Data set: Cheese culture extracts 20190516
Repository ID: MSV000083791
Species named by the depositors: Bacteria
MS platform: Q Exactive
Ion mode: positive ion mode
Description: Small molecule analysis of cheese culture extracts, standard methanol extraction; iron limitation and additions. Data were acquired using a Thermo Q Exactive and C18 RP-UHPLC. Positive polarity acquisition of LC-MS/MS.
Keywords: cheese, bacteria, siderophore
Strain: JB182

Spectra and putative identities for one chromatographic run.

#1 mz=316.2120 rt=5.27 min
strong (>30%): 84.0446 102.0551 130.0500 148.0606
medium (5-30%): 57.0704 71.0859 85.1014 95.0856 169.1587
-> Glu-C11:0, C16H29NO5, [M+H]+, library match (level 2). SMILES CCCCCCCCCCC(=O)NC(CCC(=O)O)C(=O)O Chain isomers are possible.
Peaks: 57.0704: C4H9+; 71.0859: C5H11+; 84.0446: C4H6NO+; 85.1014: C6H13+; 95.0856: C7H11+; 102.0551: C4H8NO2+; 130.0500: C5H8NO3+ (loss of C11H22O2); 148.0606: C5H10NO4+ (loss of C11H20O); 169.1587: C11H21O+ (loss of C5H9NO4)

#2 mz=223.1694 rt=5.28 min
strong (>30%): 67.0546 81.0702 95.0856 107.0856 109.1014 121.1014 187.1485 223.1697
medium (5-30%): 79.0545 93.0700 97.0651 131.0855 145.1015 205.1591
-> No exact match. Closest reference: b-Caryophyllene oxide, C=C1CCC2OC2(C)CCC2C1CC2(C)C ([M+H]+ 221.1900), shifted by +1.9793 (+O -CH2). That gives C14H22O2 ([M+H]+). The scaffold is a hypothesis.
Peaks: 67.0546: C5H7+ (loss of C9H16O2); 79.0545: C6H7+ (loss of C8H16O2); 81.0702: C6H9+ (loss of C8H14O2); 93.0700: C7H9+ (loss of C7H14O2); 95.0856: C7H11+ (loss of C7H12O2); 97.0651: C6H9O+ (loss of C8H14O); 107.0856: C8H11+ (loss of C6H12O2); 109.1014: C8H13+ (loss of C6H10O2); 121.1014: C9H13+ (loss of C5H10O2); 145.1015: C11H13+ (loss of C3H10O2); 205.1591: C14H21O+ (loss of H2O); 223.1697: C14H23O2+ (precursor)

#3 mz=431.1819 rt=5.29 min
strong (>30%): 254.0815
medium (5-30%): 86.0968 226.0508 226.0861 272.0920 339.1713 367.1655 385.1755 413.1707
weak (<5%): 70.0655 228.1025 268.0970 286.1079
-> Ion C22H27N2O7+, likely [M+H]+ of C22H26N2O7; structure open. Likely class: Carboxylic acids and derivatives.
Peaks: 70.0655: C4H8N+; 86.0968: C5H12N+; 226.0508: C13H8NO3+; 226.0861: C14H12NO2+; 228.1025: C14H14NO2+; 254.0815: C15H12NO3+ (loss of C7H15NO4); 268.0970: C16H14NO3+ (loss of C6H13NO4); 272.0920: C15H14NO4+ (loss of C7H13NO3); 286.1079: C16H16NO4+ (loss of C6H11NO3); 339.1713: C20H23N2O3+ (loss of C2H4O4); 367.1655: C21H23N2O4+ (loss of CH2O2 + H2O); 385.1755: C21H25N2O5+ (loss of CH2O2); 413.1707: C22H25N2O6+ (loss of H2O)

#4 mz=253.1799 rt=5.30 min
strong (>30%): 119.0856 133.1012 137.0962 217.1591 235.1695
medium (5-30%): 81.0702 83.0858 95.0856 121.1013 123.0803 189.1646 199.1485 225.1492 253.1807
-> Ion C15H25O3+, likely [M+H]+ of C15H24O3; structure open.
Chance of each structure for C15H24O3 [M+H]+: 3-Methyl-5-propyl-2-furanheptanoic acid, CCCc1cc(C)c(CCCCCCC(=O)O)o1 0.16; not listed 0.84
Peaks: 81.0702: C6H9+ (loss of C9H16O3); 83.0858: C6H11+ (loss of C9H14O3); 95.0856: C7H11+ (loss of C8H14O3); 119.0856: C9H11+ (loss of C6H14O3); 121.1013: C9H13+ (loss of C6H12O3); 123.0803: C8H11O+ (loss of C7H14O2); 133.1012: C10H13+ (loss of C5H12O3); 137.0962: C9H13O+ (loss of C6H12O2); 189.1646: C14H21+ (loss of CH2O2 + H2O); 199.1485: C15H19+ (loss of 3 H2O); 217.1591: C15H21O+ (loss of 2 H2O); 225.1492: C13H21O3+ (loss of C2H4); 235.1695: C15H23O2+ (loss of H2O); 253.1807: C15H25O3+ (precursor)

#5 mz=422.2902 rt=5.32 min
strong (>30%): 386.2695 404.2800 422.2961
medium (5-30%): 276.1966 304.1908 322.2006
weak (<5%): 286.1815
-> Composition C24H40NO5+; not identified further.
Peaks: 276.1966: C17H26NO2+ (loss of C7H14O3); 304.1908: C18H26NO3+ (loss of C6H14O2); 386.2695: C24H36NO3+ (loss of 2 H2O); 404.2800: C24H38NO4+ (loss of H2O)

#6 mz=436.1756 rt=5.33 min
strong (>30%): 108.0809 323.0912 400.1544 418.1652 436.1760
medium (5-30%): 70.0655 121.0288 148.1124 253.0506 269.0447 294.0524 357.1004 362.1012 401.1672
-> Ion formula probably C25H26NO6+.
Peaks: 70.0655: C4H8N+; 108.0809: C7H10N+; 121.0288: C7H5O2+; 148.1124: C10H14N+; 253.0506: C15H9O4+ (loss of C10H17NO2); 269.0447: C15H9O5+ (loss of C10H17NO); 323.0912: C19H15O5+ (loss of C6H11NO); 400.1544: C25H22NO4+ (loss of 2 H2O); 418.1652: C25H24NO5+ (loss of H2O); 436.1760: C25H26NO6+ (precursor)

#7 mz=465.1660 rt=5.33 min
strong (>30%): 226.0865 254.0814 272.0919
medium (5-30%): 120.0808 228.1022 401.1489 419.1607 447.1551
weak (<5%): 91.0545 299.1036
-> Ion C25H25N2O7+, likely [M+H]+ of C25H24N2O7; structure open.
Peaks: 91.0545: C7H7+; 120.0808: C8H10N+; 226.0865: C14H12NO2+; 228.1022: C14H14NO2+; 254.0814: C15H12NO3+; 272.0919: C15H14NO4+ (loss of C10H11NO3); 299.1036: C16H15N2O4+ (loss of C9H10O3); 401.1489: C24H21N2O4+ (loss of CH2O2 + H2O); 419.1607: C24H23N2O5+ (loss of CH2O2); 447.1551: C25H23N2O6+ (loss of H2O)

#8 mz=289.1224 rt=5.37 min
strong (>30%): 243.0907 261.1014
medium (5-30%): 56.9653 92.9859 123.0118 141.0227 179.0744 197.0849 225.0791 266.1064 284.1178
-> No confident match or formula.
